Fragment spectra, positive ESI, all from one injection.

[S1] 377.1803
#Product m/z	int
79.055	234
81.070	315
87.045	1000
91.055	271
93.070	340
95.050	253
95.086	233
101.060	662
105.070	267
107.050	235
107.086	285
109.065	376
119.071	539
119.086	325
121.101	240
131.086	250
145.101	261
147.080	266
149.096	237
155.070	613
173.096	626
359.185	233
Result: Ion C17H29O9+, likely [M+H]+ of C17H28O9; structure open. tR 444 s.
Ranked candidates for C17H28O9 [M+H]+: 6% COC(=O)CC(C)OC(=O)CC(C)OC(=O)CC(C)OC(=O)CC(C)O (in silico); 4% COC(C)CC(=O)OC(C)CC(=O)OC(C)CC(=O)OC(C)CC(=O)O (in silico); 90% not listed
Peak formulas, by exact mass: 79.055 = C6H7+; 81.070 = C6H9+; 87.045 = C4H7O2+; 91.055 = C7H7+; 93.070 = C7H9+; 95.050 = C6H7O+; 95.086 = C7H11+; 101.060 = C5H9O2+; 105.070 = C8H9+; 107.050 = C7H7O+; 107.086 = C8H11+; 109.065 = C7H9O+; 119.071 = C5H11O3+; 119.086 = C9H11+; 147.080 = C10H11O+; 149.096 = C10H13O+; 155.070 = C8H11O3+; 173.096 = C12H13O+

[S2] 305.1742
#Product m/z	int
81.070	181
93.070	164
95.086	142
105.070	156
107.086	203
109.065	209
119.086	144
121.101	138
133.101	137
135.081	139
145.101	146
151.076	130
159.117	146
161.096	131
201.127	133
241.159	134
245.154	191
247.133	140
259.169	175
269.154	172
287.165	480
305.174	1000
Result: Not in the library, but it fragments like parthenolide (C=C1C(=O)OC2C1CCC(C)=CCCC1(C)OC21) offset by +56.0262 = +C3H4O. So [M+H]+ of C18H24O4. The scaffold is a hypothesis. tR 451 s.
Peak formulas, by exact mass: 81.070 = C6H9+; 93.070 = C7H9+; 95.086 = C7H11+; 105.070 = C8H9+; 107.086 = C8H11+; 109.065 = C7H9O+; 119.086 = C9H11+; 135.081 = C9H11O+; 151.076 = C9H11O2+; 159.117 = C12H15+; 161.096 = C11H13O+; 201.127 = C14H17O+; 241.159 = C17H21O+ loss of CH2O2 + H2O; 245.154 = C16H21O2+ loss of C2H4O2; 247.133 = C15H19O3+ loss of C3H6O; 259.169 = C17H23O2+ loss of CH2O2; 269.154 = C18H21O2+ loss of 2 H2O; 287.165 = C18H23O3+ loss of H2O; 305.174 = precursor

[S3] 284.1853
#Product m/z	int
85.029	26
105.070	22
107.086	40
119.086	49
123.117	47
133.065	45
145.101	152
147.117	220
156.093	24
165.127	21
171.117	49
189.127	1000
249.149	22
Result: The ion is C15H26NO4+. tR 460 s.
Peak formulas, by exact mass: 107.086 = C8H11+; 119.086 = C9H11+; 123.117 = C9H15+; 133.065 = C9H9O+; 147.117 = C11H15+; 171.117 = C13H15+; 189.127 = C13H17O+ loss of C2H9NO3

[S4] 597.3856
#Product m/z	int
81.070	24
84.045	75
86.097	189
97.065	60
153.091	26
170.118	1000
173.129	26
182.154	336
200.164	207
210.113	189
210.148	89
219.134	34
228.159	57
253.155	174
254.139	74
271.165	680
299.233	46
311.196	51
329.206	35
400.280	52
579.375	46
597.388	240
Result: Ion formula probably C30H53N4O8+. tR 463 s.
Peak formulas, by exact mass: 84.045 = C4H6NO+; 86.097 = C5H12N+; 97.065 = C6H9O+; 170.118 = C9H16NO2+; 182.154 = C11H20NO+; 200.164 = C11H22NO2+; 210.113 = C11H16NO3+; 210.148 = C12H20NO2+; 228.159 = C12H22NO3+; 253.155 = C13H21N2O3+; 254.139 = C13H20NO4+; 271.165 = C13H23N2O4+; 299.233 = C16H31N2O3+; 311.196 = C16H27N2O4+; 400.280 = C20H38N3O5+; 579.375 = C30H51N4O7+ loss of H2O; 597.388 = precursor

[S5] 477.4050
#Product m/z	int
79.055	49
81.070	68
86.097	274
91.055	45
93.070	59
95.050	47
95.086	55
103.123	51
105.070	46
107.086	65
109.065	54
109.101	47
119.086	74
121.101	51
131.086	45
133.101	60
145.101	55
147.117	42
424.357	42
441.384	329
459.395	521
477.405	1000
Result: Ion C29H53N2O3+, likely [M+H]+ of C29H52N2O3; structure open. Class: Steroids and steroid derivatives. tR 470 s.
Ranked candidates for C29H52N2O3 [M+H]+: 19% CC(CCC(=O)NCCCCCN)C1CCC2C3CC(O)C4CC(O)CCC4(C)C3CCC12C (in silico); 81% not listed
Peak formulas, by exact mass: 79.055 = C6H7+; 81.070 = C6H9+; 86.097 = C5H12N+; 91.055 = C7H7+; 93.070 = C7H9+; 95.050 = C6H7O+; 95.086 = C7H11+; 103.123 = C5H15N2+; 105.070 = C8H9+; 107.086 = C8H11+; 109.065 = C7H9O+; 109.101 = C8H13+; 119.086 = C9H11+; 147.117 = C11H15+; 424.357 = C29H46NO+ loss of 2 H2O + NH3; 441.384 = C29H49N2O+ loss of 2 H2O; 459.395 = C29H51N2O2+ loss of H2O; 477.405 = precursor

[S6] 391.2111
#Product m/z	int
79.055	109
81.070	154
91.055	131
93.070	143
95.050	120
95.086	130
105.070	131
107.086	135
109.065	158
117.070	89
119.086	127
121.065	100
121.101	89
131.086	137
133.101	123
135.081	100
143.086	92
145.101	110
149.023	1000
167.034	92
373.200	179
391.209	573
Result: Unassigned. tR 470 s.

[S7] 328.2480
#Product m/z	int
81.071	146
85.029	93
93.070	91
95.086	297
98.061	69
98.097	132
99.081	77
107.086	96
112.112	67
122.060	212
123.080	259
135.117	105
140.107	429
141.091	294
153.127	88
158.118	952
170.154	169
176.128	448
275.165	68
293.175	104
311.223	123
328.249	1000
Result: The ion is C18H34NO4+. tR 476 s.
Peak formulas, by exact mass: 81.071 = C6H9+; 85.029 = C4H5O2+; 93.070 = C7H9+; 95.086 = C7H11+; 98.061 = C5H8NO+; 98.097 = C6H12N+; 99.081 = C6H11O+; 107.086 = C8H11+; 112.112 = C7H14N+; 122.060 = C7H8NO+; 123.080 = C8H11O+; 135.117 = C10H15+; 140.107 = C8H14NO+; 141.091 = C8H13O2+; 153.127 = C10H17O+; 158.118 = C8H16NO2+; 170.154 = C10H20NO+; 176.128 = C8H18NO3+; 311.223 = C18H31O4+ loss of NH3; 328.249 = precursor

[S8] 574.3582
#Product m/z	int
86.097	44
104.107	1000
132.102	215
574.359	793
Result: Ion C29H52NO10+; neutral C29H51NO10, RDBE 5; structure open. tR 487 s.
Peak formulas, by exact mass: 86.097 = C5H12N+; 104.107 = C5H14NO+; 132.102 = C6H14NO2+; 574.359 = precursor

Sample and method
Source given for the study: environmental samples
Acquired on: Q Exactive
Material: seawater dissolved organic matter
Extract: PPL solid-phase extraction
Project: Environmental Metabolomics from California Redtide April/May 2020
